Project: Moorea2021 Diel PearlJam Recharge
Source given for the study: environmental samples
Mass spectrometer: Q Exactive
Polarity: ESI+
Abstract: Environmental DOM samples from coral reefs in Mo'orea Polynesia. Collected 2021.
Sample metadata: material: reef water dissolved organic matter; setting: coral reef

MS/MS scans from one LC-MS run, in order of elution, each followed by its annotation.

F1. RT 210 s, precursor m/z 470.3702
100.1121 ... 24 C6H14N+
111.0443 ... 2 C6H7O2+
128.0708 ... 3 C6H10NO2+
140.0706 ... 1 C7H10NO2+
182.1539 ... 4 C11H20NO+
209.1650 ... 17 C12H21N2O+
210.1489 ... 18 C12H20NO2+
226.1913 ... 2 C12H24N3O+
227.1756 ... 6 C12H23N2O2+
244.2020 ... 5 C12H26N3O2+
326.2807 ... 3 C18H36N3O2+
336.2284 ... 2
337.2122 ... 2
343.3070 ... 6 C18H39N4O2+
354.2385 ... 1 C18H32N3O4+
389.1235 ... 2
435.1259 ... 2
435.3313 ... 2
452.3602 ... 2 C24H46N5O3+ (H2O lost)
453.1426 ... 1
453.3435 ... 9 C24H45N4O4+ (NH3 lost)
470.3704 ... 100 precursor
What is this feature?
C24H48N5O4+; most likely C24H47N5O4 as [M+H]+. No structure assigned.

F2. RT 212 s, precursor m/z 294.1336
230.1178 ... 17 C14H16NO2+ (CH2O2 + H2O lost)
248.1284 ... 9 C14H18NO3+ (CH2O2 lost)
276.1230 ... 100 C15H18NO4+ (H2O lost)
294.1331 ... 69 precursor
Which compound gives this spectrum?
C15H20NO5+; most likely C15H19NO5 as [M+H]+. No structure assigned.

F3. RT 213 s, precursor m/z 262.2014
85.0651 ... 42 C5H9O+
88.0758 ... 32
106.0864 ... 56
107.0858 ... 24 C8H11+
109.0650 ... 19 C7H9O+
121.1014 ... 23 C9H13+
123.0806 ... 13 C8H11O+
149.0967 ... 25 C10H13O+
153.0913 ... 13
167.0698 ... 13
167.1068 ... 100 C10H15O2+ (C3H13NO2 lost)
169.0867 ... 18
181.0861 ... 25
181.1228 ... 15 C11H17O2+ (C2H11NO2 lost)
201.1125 ... 20
209.0813 ... 20
209.1179 ... 16
227.0914 ... 37
227.1279 ... 13
244.1329 ... 24
244.1544 ... 19
245.1021 ... 16
Best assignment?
Ion formula C13H28NO4+; adduct and structure open.

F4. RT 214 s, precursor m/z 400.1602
227.1075 ... 18 C15H15O2+
229.1237 ... 17
255.1013 ... 17 C16H15O3+
257.1177 ... 17 C16H17O3+
259.0968 ... 16 C15H15O4+
273.1126 ... 29 C16H17O4+
291.1234 ... 15 C16H19O5+
301.1073 ... 46 C17H17O5+ (CH9NO4 lost)
301.1440 ... 25
319.0813 ... 18 C16H15O7+ (C2H11NO2 lost)
319.1185 ... 52 C17H19O6+ (CH7NO3 lost)
319.1550 ... 17
329.1020 ... 20 C18H17O6+ (H9NO3 lost)
329.1389 ... 24
337.0909 ... 22
337.1303 ... 34
347.1129 ... 67 C18H19O7+ (2 H2O + NH3 lost)
347.1499 ... 40
365.0860 ... 27
365.1243 ... 100 C18H21O8+ (H2O + NH3 lost)
365.1618 ... 20
383.1336 ... 58 C18H23O9+ (NH3 lost)
Identity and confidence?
C18H26NO9+; most likely C18H22O9 as [M+NH4]+. No structure assigned.

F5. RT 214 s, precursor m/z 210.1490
81.0337 ... 2 C5H5O+
99.0805 ... 1 C6H11O+
117.0911 ... 29 C6H13O2+ (C6H7N lost)
124.1122 ... 2 C8H14N+ (C4H6O2 lost)
135.1017 ... 1
150.1280 ... 2 C10H16N+ (C2H4O2 lost)
164.1070 ... 1
164.1436 ... 1 C11H18N+ (CH2O2 lost)
175.1330 ... 2
192.1384 ... 7 C12H18NO+ (H2O lost)
193.1436 ... 17
210.1490 ... 100 precursor
What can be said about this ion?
Ion formula C12H20NO2+; adduct and structure open.

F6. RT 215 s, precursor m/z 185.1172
79.0546 ... 26 C6H7+
81.0701 ... 34 C6H9+
84.9599 ... 59
85.0650 ... 100 C5H9O+
93.0701 ... 25 C7H9+ (C3H8O3 lost)
95.0492 ... 19 C6H7O+ (C4H10O2 lost)
95.0856 ... 26 C7H11+ (C3H6O3 lost)
97.0649 ... 17 C6H9O+ (C4H8O2 lost)
97.1012 ... 23 C7H13+ (C3H4O3 lost)
107.0856 ... 84 C8H11+ (C2H6O3 lost)
109.0649 ... 97 C7H9O+ (C3H8O2 lost)
116.9723 ... 17
117.9798 ... 24
121.1013 ... 39 C9H13+ (CH2O2 + H2O lost)
123.0807 ... 18 C8H11O+ (C2H6O2 lost)
125.0599 ... 43 C7H9O2+ (C3H8O lost)
125.0961 ... 64 C8H13O+ (C2H4O2 lost)
131.0856 ... 37 C10H11+ (3 H2O lost)
139.0754 ... 18 C8H11O2+ (C2H6O lost)
139.1116 ... 17 C9H15O+ (CH2O2 lost)
149.0964 ... 48 C10H13O+ (2 H2O lost)
167.1068 ... 62 C10H15O2+ (H2O lost)
What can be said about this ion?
C10H17O3+; most likely C10H16O3 as [M+H]+. No structure assigned.
Chance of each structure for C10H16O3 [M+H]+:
- 3-isopropenyl-6-oxoheptanoic acid, C=C(C)C(CCC(C)=O)CC(=O)O (0.14)
- other (0.86)

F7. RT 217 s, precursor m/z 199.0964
89.0599 ... 11 C4H9O2+
93.0700 ... 13 C7H9+
95.0492 ... 15 C6H7O+
97.0649 ... 10 C6H9O+
99.0440 ... 7 C5H7O2+
107.0855 ... 5 C8H11+ (C2H4O4 lost)
109.0649 ... 6 C7H9O+ (C3H6O3 lost)
111.0442 ... 100 C6H7O2+ (C4H8O2 lost)
111.0807 ... 7 C7H11O+ (C3H4O3 lost)
121.0648 ... 7 C8H9O+ (C2H6O3 lost)
123.0443 ... 9 C7H7O2+ (C3H8O2 lost)
123.0805 ... 5 C8H11O+ (C2H4O3 lost)
125.0601 ... 5 C7H9O2+ (C3H6O2 lost)
135.0806 ... 11 C9H11O+ (CH2O2 + H2O lost)
139.0755 ... 12 C8H11O2+ (C2H4O2 lost)
153.0909 ... 4 C9H13O2+ (CH2O2 lost)
154.1228 ... 31
155.0704 ... 16 C8H11O3+ (C2H4O lost)
163.0754 ... 8 C10H11O2+ (2 H2O lost)
171.1494 ... 5
181.0863 ... 10 C10H13O3+ (H2O lost)
199.0951 ... 4 precursor
What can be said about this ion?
Ion formula C10H15O4+; adduct and structure open.

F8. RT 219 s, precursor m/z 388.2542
87.0442 ... 5 C4H7O2+
89.0599 ... 100 C4H9O2+ (*CCOCCO)
133.0861 ... 71 C6H13O3+ (*CCOCCOCCO)
177.1124 ... 20 C8H17O4+ (*CCOCCOCCOCCO)
221.1385 ... 3
283.1752 ... 4 C12H27O7+ (*OCCOCCOCCOCCOCCOCCO)
327.2018 ... 3
371.2280 ... 30 C16H35O9+ (NH3 lost)
Which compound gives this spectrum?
[M+NH4]+ of C16H34O9: Octaethylene glycol, OCCOCCOCCOCCOCCOCCOCCOCCO.
Chance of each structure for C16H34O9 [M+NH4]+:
- Octaethylene glycol, OCCOCCOCCOCCOCCOCCOCCOCCO (0.91)
- other (0.09)

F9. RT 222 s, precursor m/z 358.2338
86.0603 ... 7 C4H8NO+
98.0602 ... 5 C5H8NO+
100.0757 ... 5 C5H10NO+
100.1121 ... 11 C6H14N+
114.0551 ... 43 C5H8NO2+
126.0551 ... 8 C6H8NO2+
128.0708 ... 8 C6H10NO2+
168.1387 ... 6 C10H18NO+
182.1543 ... 10 C11H20NO+
196.1334 ... 100 C11H18NO2+
210.1490 ... 26 C12H20NO2+
213.1599 ... 13 C11H21N2O2+
214.1439 ... 8 C11H20NO3+
231.1707 ... 11 C11H23N2O3+
277.1076 ... 5
305.1022 ... 6
323.1129 ... 10
323.1968 ... 62 C17H27N2O4+ (H2O + NH3 lost)
340.2237 ... 16 C17H30N3O4+ (H2O lost)
341.1234 ... 6
341.2069 ... 18 C17H29N2O5+ (NH3 lost)
358.2359 ... 22 precursor
What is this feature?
C17H32N3O5+; most likely C17H31N3O5 as [M+H]+. No structure assigned.

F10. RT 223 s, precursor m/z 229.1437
84.0810 ... 8
93.0700 ... 8 C7H9+
95.0493 ... 78 C6H7O+
95.0856 ... 7 C7H11+
99.0442 ... 100 C5H7O2+
107.0856 ... 3
109.0649 ... 31 C7H9O+
109.1013 ... 3
111.0807 ... 5 C7H11O+
123.0805 ... 4
133.1013 ... 11 C10H13+ (C2H8O4 lost)
135.0806 ... 18 C9H11O+ (C3H10O3 lost)
151.1120 ... 19 C10H15O+ (C2H6O3 lost)
153.0911 ... 32 C9H13O2+ (C3H8O2 lost)
169.1225 ... 38 C10H17O2+ (C2H4O2 lost)
175.1123 ... 5 C12H15O+ (3 H2O lost)
193.1226 ... 5 C12H17O2+ (2 H2O lost)
211.1329 ... 14 C12H19O3+ (H2O lost)
Best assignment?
C12H21O4+; most likely C12H20O4 as [M+H]+. No structure assigned.

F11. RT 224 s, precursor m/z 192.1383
100.0758 ... 6 C5H10NO+ (C7H8 lost)
119.0493 ... 100 C8H7O+ (C4H11N lost)
192.1384 ... 85 precursor
Annotation?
Ion formula C12H18NO+; adduct and structure open.

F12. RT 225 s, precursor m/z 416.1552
103.0391 ... 46 C4H7O3+
243.1017 ... 20 C15H15O3+
261.1111 ... 21
271.0969 ... 25 C16H15O4+
273.1122 ... 24 C16H17O4+
275.0917 ... 21 C15H15O5+
289.1074 ... 37 C16H17O5+
299.1277 ... 26
303.0870 ... 20 C16H15O6+
307.1190 ... 23
317.1021 ... 52 C17H17O6+ (CH9NO4 lost)
317.1385 ... 45
335.1125 ... 78 C17H19O7+ (CH7NO3 lost)
335.1497 ... 28
345.0970 ... 32 C18H17O7+ (H9NO3 lost)
345.1336 ... 45
353.1230 ... 39 C17H21O8+ (CH5NO2 lost)
363.1071 ... 71 C18H19O8+ (2 H2O + NH3 lost)
363.1449 ... 55
381.1175 ... 100 C18H21O9+ (H2O + NH3 lost)
381.1561 ... 57
399.1252 ... 38
What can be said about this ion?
C18H26NO10+; most likely C18H22O10 as [M+NH4]+. No structure assigned.
